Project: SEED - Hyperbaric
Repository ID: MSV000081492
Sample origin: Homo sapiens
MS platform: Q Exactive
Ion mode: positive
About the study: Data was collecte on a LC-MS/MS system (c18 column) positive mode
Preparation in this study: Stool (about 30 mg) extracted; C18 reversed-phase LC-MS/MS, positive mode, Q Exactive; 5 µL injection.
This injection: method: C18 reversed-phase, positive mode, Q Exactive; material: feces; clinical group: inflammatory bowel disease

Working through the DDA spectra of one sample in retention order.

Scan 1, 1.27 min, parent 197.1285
70.0655:5[C4H8N+] 72.0809:7[C4H10N+] 84.0809:39[C5H10N+] 99.0441:13[C5H7O2+ loss of C5H10N2] 120.0807:12[C8H10N+ loss of C2H7NO2] 129.1023:9[C6H13N2O+ loss of C4H4O] 130.0862:18[C6H12NO2+ loss of C4H5N] 134.0965:100[C9H12N+ loss of CH5NO2] 136.0392:19 151.0753:4 152.0704:5[C8H10NO2+ loss of C2H7N] 154.0500:5 154.0861:4 178.0499:28 179.0537:9 179.0816:4 179.1175:5[C10H15N2O+ loss of H2O] 180.1016:3 197.1284:53[C10H17N2O2+ (precursor)]
-> The ion is C10H17N2O2+. (p = 0.93).
Possible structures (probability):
alpha-Amino-1H-pyrrole-1-hexanoic acid, NC(CCCCn1cccc1)C(=O)O as [M+H]+ 9%
N-Methylphenylalanine, CNC(Cc1ccccc1)C(=O)O as [M+NH4]+ 5%
other 86%

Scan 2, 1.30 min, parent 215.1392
70.0654:100[C4H8N+] 72.0812:10[C4H10N+] 84.0810:12[C5H10N+] 84.9598:22 86.0965:18[C5H12N+] 99.0442:8[C5H7O2+] 102.9703:3 116.0706:9[C5H10NO2+ loss of C5H9NO] 129.1022:8[C6H13N2O+ loss of C4H6O2] 130.0861:3 151.0754:4 157.0261:4 158.1178:3 158.9280:9 168.1023:4[C9H14NO2+ loss of CH5NO] 169.0755:19 170.1171:8[C9H16NO2+ loss of CH3NO] 176.9384:24 194.9497:4 204.9334:8 215.1397:24[C10H19N2O3+ (precursor)]
-> Ion C10H19N2O3+, likely [M+H]+ of C10H18N2O3; structure open. (p = 0.92).
Possible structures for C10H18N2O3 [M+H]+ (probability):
H-Pro-Val-OH, CC(C)C(NC(=O)C1CCCN1)C(=O)O 22%
other 78%

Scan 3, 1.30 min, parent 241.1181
70.0654:19[C4H8N+] 72.0810:9[C4H10N+] 84.0809:33[C5H10N+] 86.0962:7[C5H12N+] 110.0711:4 120.0808:3 130.0862:14[C6H12NO2+] 134.0965:100[C9H12N+] 135.1001:3 197.1285:43[C10H17N2O2+ loss of CO2] 210.1241:17 224.0924:6[C11H14NO4+ loss of NH3]
-> Ion C11H17N2O4+, likely [M+H]+ of C11H16N2O4; structure open. (p = 0.88).
Possible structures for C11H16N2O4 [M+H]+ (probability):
NC(CCCCn1cccc1C(=O)O)C(=O)O (in silico) 12%
other 88%

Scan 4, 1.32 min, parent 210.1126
69.0701:5[C5H9+] 70.0655:2[C4H8N+] 72.0810:1[C4H10N+] 73.0286:2[C3H5O2+] 73.0650:2[C4H9O+] 82.0650:1[C5H8N+] 84.0809:2[C5H10N+] 84.9599:2 86.0966:2[C5H12N+] 87.0441:5[C4H7O2+] 89.8594:1 96.0444:29[C5H6NO+] 110.0597:1 116.9659:2 120.0807:1[C8H10N+ loss of C3H6O3] 122.0600:12[C7H8NO+ loss of C4H8O2] 124.0753:1[C7H10NO+ loss of C4H6O2] 144.9611:1 149.0598:2[C9H9O2+ loss of C2H7NO] 151.0393:3[C8H7O3+ loss of C3H9N] 162.0560:2[C9H8NO2+ loss of C2H8O] 163.0585:1 164.0709:4[C9H10NO2+ loss of C2H6O] 164.1072:5[C10H14NO+ loss of CH2O2] 168.0654:2[C8H10NO3+ loss of C3H6] 192.1025:2[C11H14NO2+ loss of H2O] 193.1333:1 210.1126:100[C11H16NO3+ (precursor)]
-> Ion C11H16NO3+, likely [M+H]+ of C11H15NO3; structure open. (p = 0.70).
Possible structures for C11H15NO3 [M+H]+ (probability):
2-(3-hydroxypyridin-1-ium-1-yl)-4-methylpentanoate, CC(C)CC(C(=O)[O-])[n+]1cccc(O)c1 10%
CCC(C)C(C(=O)O)n1ccccc1=O (in silico) 6%
4-methyl-2-(2-oxo-1-pyridinyl)pentanoic acid, CC(C)CC(C(=O)O)n1ccccc1=O 3%
other 81%

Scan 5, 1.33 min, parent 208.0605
84.9599:11 102.9704:3 143.9970:6 149.0601:10[C9H9O2+ loss of CHNO2] 162.0550:100[C9H8NO2+ loss of CH2O2] 163.0587:4 208.0605:15[C10H10NO4+ (precursor)]
-> Ion C10H10NO4+, likely [M+H]+ of C10H9NO4; structure open. (p = 0.91)

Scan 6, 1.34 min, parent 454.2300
70.0653:57[C4H8N+] 72.0811:5[C4H10N+] 84.0446:13[C4H6NO+] 84.0808:17[C5H10N+] 86.0603:11[C4H8NO+] 86.0966:4[C5H12N+] 101.0710:30[C4H9N2O+] 114.0551:17[C5H8NO2+] 116.0707:24[C5H10NO2+] 120.0804:3 129.1024:4[C6H13N2O+] 181.0972:4[C9H13N2O2+] 213.1234:100[C10H17N2O3+] 214.1261:5 223.0719:6[C10H11N2O4+] 242.1137:6[C10H16N3O4+]
-> The ion is C20H32N5O7+. (p = 0.98)

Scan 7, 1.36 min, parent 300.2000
70.0654:37 72.0811:7 84.0809:9 86.0965:12 89.0597:100[C4H9O2+] 114.0661:4 116.0706:8 133.0859:55[C6H13O3+] 141.1022:13 152.0454:3 157.1337:3 169.0971:11 177.1123:14 184.0429:18 195.1226:4 229.1546:4 283.1747:37[C12H27O7+ loss of NH3]
-> The ion is C12H30NO7+. (p = 1.00)

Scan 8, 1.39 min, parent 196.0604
89.0597:4 108.0444:8[C6H6NO+ loss of C3H4O3] 110.0601:4 136.0393:61[C7H6NO2+ loss of C2H4O2] 152.0706:7[C8H10NO2+ loss of CO2] 154.0500:7[C7H8NO3+ loss of C2H2O] 178.0499:100[C9H8NO3+ loss of H2O] 179.0535:5 196.0605:70[C9H10NO4+ (precursor)]
-> Ion C9H10NO4+, likely [M+H]+ of C9H9NO4; structure open. (p = 0.97)

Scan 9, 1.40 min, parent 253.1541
56.9655:4 70.0654:14[C4H8N+] 71.0496:15[C4H7O+] 72.0811:4[C4H10N+] 83.0855:4[C6H11+] 84.0809:18[C5H10N+] 86.0964:18[C5H12N+] 87.0439:7[C4H7O2+] 89.0596:4 110.0711:7 120.0807:17[C8H10N+] 123.0552:37[C6H7N2O+] 128.0563:4 129.1019:4[C6H13N2O+] 136.0758:18[C8H10NO+] 141.0660:17[C6H9N2O2+] 156.0775:4 162.0558:5 162.0912:4[C10H12NO+ loss of C3H9NO2] 175.1231:6[C11H15N2+ loss of C2H6O3] 177.0551:4 193.1339:6[C11H17N2O+ loss of C2H4O2] 206.1169:6[C12H16NO2+ loss of CH5NO] 208.0966:6[C11H14NO3+ loss of C2H7N] 217.1442:5 235.1438:34[C13H19N2O2+ loss of H2O] 236.0904:5 253.1543:100[C13H21N2O3+ (precursor)]
-> Best ion formula, uncertain: C13H21N2O3+. (p = 0.55)

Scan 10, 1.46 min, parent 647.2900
53.0556:4 70.0655:56[C4H8N+] 84.0810:8[C5H10N+] 86.0963:10[C5H12N+] 91.8605:4 171.0757:4[C7H11N2O3+] 183.1120:5[C9H15N2O2+] 201.1230:46[C9H17N2O3+] 229.1183:23[C10H17N2O4+] 231.0973:100[C9H15N2O5+] 275.1453:4[C9H19N6O4+] 298.1389:23 399.1847:7
-> Ion C26H43N6O13+, likely [M+H]+ of C26H42N6O13; structure open. (p = 0.98).
Possible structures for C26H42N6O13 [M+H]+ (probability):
CC(C)CC(NC(=O)C(N)CC(=O)O)C(=O)NC(CO)C(=O)NC(C(=O)N1CCCC1C(=O)NC(CC(=O)O)C(=O)O)C(C)O (in silico) 12%
other 88%

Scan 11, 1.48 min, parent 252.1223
70.0655:4 72.0810:9[C4H10N+] 84.0808:16[C5H10N+] 86.0966:21[C5H12N+] 99.0442:4[C5H7O2+] 110.0714:3 119.0730:4 120.0806:8[C8H10N+] 129.1022:13 135.0809:3 146.0966:53[C10H12N+] 175.1229:13 192.1020:27[C11H14NO2+ loss of C2H4O2] 193.1339:8 206.1176:100[C12H16NO2+ loss of CH2O2] 208.0284:24 217.1457:3 226.0389:27 233.0920:10 235.1198:3 235.1433:4 252.1242:17[C13H18NO4+ (precursor)]
-> Ion C13H18NO4+, likely [M+H]+ of C13H17NO4; structure open. Class: Carboxylic acids and derivatives. (p = 0.93)

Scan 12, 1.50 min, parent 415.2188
70.0654:100[C4H8N+] 72.0811:8[C4H10N+] 84.0808:9[C5H10N+] 86.0965:21[C5H12N+] 89.0599:8[C4H9O2+] 129.1025:3 133.0859:5[C6H13O3+] 141.0657:7[C6H9N2O2+] 155.0703:16[C8H11O3+] 159.0763:7[C6H11N2O3+] 183.1493:3 229.1546:87[C11H21N2O3+] 230.1578:4 245.1133:13[C10H17N2O5+]
-> Ion C18H31N4O7+, likely [M+H]+ of C18H30N4O7; structure open. (p = 0.98)

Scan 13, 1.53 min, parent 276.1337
70.0654:4 86.0965:4[C5H12N+] 99.0552:7[C4H7N2O+] 130.0651:6[C9H8N+] 132.0803:5[C9H10N+] 134.0600:8[C8H8NO+] 146.0600:13[C9H8NO+] 159.0916:5[C10H11N2+] 187.0863:4 188.0706:100[C11H10NO2+ loss of C3H8N2O] 189.0736:6 204.0139:7 205.0972:49[C11H13N2O2+ loss of C3H5NO] 208.0284:6 226.0391:5 232.0084:4 270.0284:4 276.1347:9[C14H18N3O3+ (precursor)]
-> The ion is C14H18N3O3+. Class: Carboxylic acids and derivatives. Possibly formed in the source. (p = 1.00)

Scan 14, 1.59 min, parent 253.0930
70.0654:4 72.0811:3 84.0809:15[C5H10N+] 84.9599:4 86.0966:13 110.0712:4[C5H8N3+] 120.0810:12[C8H10N+] 140.0318:8 150.0661:3 190.0869:3 194.0817:11 206.1179:5 207.0877:100[C9H11N4O2+ loss of CH2O2] 208.0934:4 248.0805:5 253.0926:67[C10H13N4O4+ (precursor)]
-> Ion C10H13N4O4+, likely [M+H]+ of C10H12N4O4; structure open. (p = 0.73)

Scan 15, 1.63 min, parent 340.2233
69.0330:3 69.0704:4[C5H9+] 70.0655:43[C4H8N+] 72.0446:5[C3H6NO+] 72.0811:29[C4H10N+] 84.0445:5[C4H6NO+] 84.0808:23[C5H10N+] 86.0965:8[C5H12N+] 100.0757:9[C5H10NO+] 110.0714:5[C5H8N3+] 112.0754:8[C6H10NO+] 113.1064:4 114.0914:83[C6H12NO+] 123.0443:19[C7H7O2+] 129.1026:14[C6H13N2O+] 131.1178:100[C6H15N2O+] 146.0806:5[C6H12NO3+] 155.0446:5[C6H7N2O3+] 170.9608:4 236.1285:22[C13H18NO3+] 241.1171:7 253.1549:5[C13H21N2O3+ loss of C4H9NO] 277.1551:22[C15H21N2O3+ loss of C2H9NO] 295.1645:100[C15H23N2O4+ loss of C2H7N] 296.1689:9 299.0907:18 340.2239:6[C17H30N3O4+ (precursor)]
-> Ion C17H30N3O4+, likely [M+NH4]+ of C17H26N2O4; structure open. (p = 0.92)

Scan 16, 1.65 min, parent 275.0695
68.0498:22[C4H6N+] 70.0654:36[C4H8N+] 72.0811:11[C4H10N+] 84.0444:7[C4H6NO+] 84.0807:20[C5H10N+] 86.0964:55[C5H12N+] 114.0550:100[C5H8NO2+] 116.0167:11[C4H6NOS+] 116.0708:11[C5H10NO2+] 120.0657:7[C4H10NO3+] 120.0809:20[C8H10N+] 128.1071:9[C7H14NO+] 129.1022:8[C6H13N2O+] 143.1182:19[C7H15N2O+] 144.0117:7[C5H6NO2S+] 162.0222:7[C5H8NO3S+] 172.0425:42[C7H10NO2S+] 197.1281:19 204.9328:9 208.0276:26[C6H10NO5S+ loss of C4H5N] 226.0382:19 229.0636:39[C9H13N2O3S+ loss of CH2O2] 232.9281:23 250.9394:9 256.1648:9 268.1413:7 270.0285:9 275.0699:38[C10H15N2O5S+ (precursor)]
-> Ion C10H15N2O5S+, likely [M+H]+ of C10H14N2O5S; structure open. (p = 0.80).
Possible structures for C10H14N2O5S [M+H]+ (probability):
Cc1noc(C)c1S(=O)(=O)N1CCCC1C(=O)O 10%
other 90%

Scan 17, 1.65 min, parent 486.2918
70.0654:73[C4H8N+] 72.0809:15[C4H10N+] 86.0966:15[C5H12N+] 157.0977:17[C7H13N2O2+] 167.0815:3 185.0922:19[C8H13N2O3+] 185.1649:20[C10H21N2O+] 187.1078:100[C8H15N2O3+] 195.0758:3 212.1036:3 213.1599:14[C11H21N2O2+] 229.1544:30[C11H21N2O3+] 256.1289:4 274.1393:25[C11H20N3O5+]
-> Ion C22H40N5O7+, likely [M+H]+ of C22H39N5O7; structure open. (p = 0.99).
Possible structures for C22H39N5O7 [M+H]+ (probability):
CC(C)CC(NC(=O)C(N)C(C)C)C(=O)NC(CO)C(=O)N1CCCC1C(=O)NC(C)C(=O)O 11%
CCC(C)C(NC(=O)C(N)C(C)C)C(=O)NC(CO)C(=O)N1CCCC1C(=O)NC(C)C(=O)O (in silico) 3%
other 86%

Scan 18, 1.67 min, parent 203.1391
84.0810:3 86.0965:100[C5H12N+] 97.0285:11[C5H5O2+] 112.1122:28[C7H14N+ loss of C2H5NO3] 116.0707:3 126.0552:6[C6H8NO2+ loss of C3H11NO] 129.1385:40[C7H17N2+ loss of C2H2O3] 132.1022:9[C6H14NO2+ loss of C3H5NO] 138.0553:7 143.1181:45[C7H15N2O+ loss of C2H4O2] 146.1176:49[C7H16NO2+ loss of C2H3NO] 156.0481:9
-> Ion C9H19N2O3+, likely [M+H]+ of C9H18N2O3; structure open. (p = 0.81).
Possible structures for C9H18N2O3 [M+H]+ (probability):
methyl (2S,3S)-2-[(2-aminoacetyl)amino]-3-methylpentanoate, CCC(C)C(NC(=O)CN)C(=O)OC 11%
other 89%

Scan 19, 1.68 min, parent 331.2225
86.0965:29[C5H12N+] 101.0598:11[C5H9O2+] 112.0757:6[C6H10NO+] 168.1384:27[C10H18NO+] 173.1286:7[C8H17N2O2+] 186.1489:100[C10H20NO2+] 187.1531:6 196.1332:9[C11H18NO2+] 331.2226:36[C16H31N2O5+ (precursor)]
-> Ion C16H31N2O5+, likely [M+H]+ of C16H30N2O5; structure open. (p = 0.99)

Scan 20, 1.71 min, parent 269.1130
84.0810:11[C5H10N+] 86.0965:6[C5H12N+] 114.0552:7[C5H8NO2+] 130.0867:9[C6H12NO2+] 134.0965:65[C9H12N+] 161.1075:42[C10H13N2+] 178.0863:89[C10H12NO2+ loss of C2H5NO3] 197.1289:10[C10H17N2O2+ loss of C2O3] 205.0974:100[C11H13N2O2+ loss of CH2O2 + H2O] 206.1006:6 223.1078:14[C11H15N2O3+ loss of CH2O2] 269.1117:19[C12H17N2O5+ (precursor)]
-> Ion C12H17N2O5+, likely [M+H]+ of C12H16N2O5; structure open. (p = 0.99).
Possible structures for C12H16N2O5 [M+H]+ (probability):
NC(CCCCn1c(C=O)ccc1C(=O)O)C(=O)O (in silico) 18%
other 82%

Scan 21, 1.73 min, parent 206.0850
56.0500:23[C3H6N+] 57.0340:8[C3H5O+] 60.0450:6 61.0109:6[C2H5S+] 84.0808:8 87.8983:6 104.0529:100[C4H10NS+] 112.0757:29[C6H10NO+ loss of C2H6O2S] 116.0527:26 133.0319:24[C5H9O2S+ (*C(CCSC)C(=O)O)] 138.9016:7 150.0583:58[C5H12NO2S+ (*NC(CCSC)C(=O)O)] 156.1034:6 158.0809:67[C7H12NO3+ loss of CH4S] 188.0708:9
-> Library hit: CCC(=O)NC(CCSC)C(=O)O; C8H15NO3S; [M+H]+.

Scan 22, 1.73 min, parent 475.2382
70.0656:34[C4H8N+] 72.0811:100[C4H10N+] 80.9158:7 84.0447:11[C4H6NO+] 84.0811:13[C5H10N+] 86.0965:77[C5H12N+] 95.1095:7 102.0553:47[C4H8NO2+] 117.9517:7 118.0864:14[C5H12NO2+] 148.0605:7[C5H10NO4+] 183.1127:94[C9H15N2O2+] 187.0538:7 201.1239:50[C9H17N2O3+] 211.1068:11[C10H15N2O3+] 229.1183:83[C10H17N2O4+] 229.1559:11[C11H21N2O3+] 230.1581:7 247.1289:7[C10H19N2O5+]
-> The ion is C20H35N4O9+. (p = 0.97)
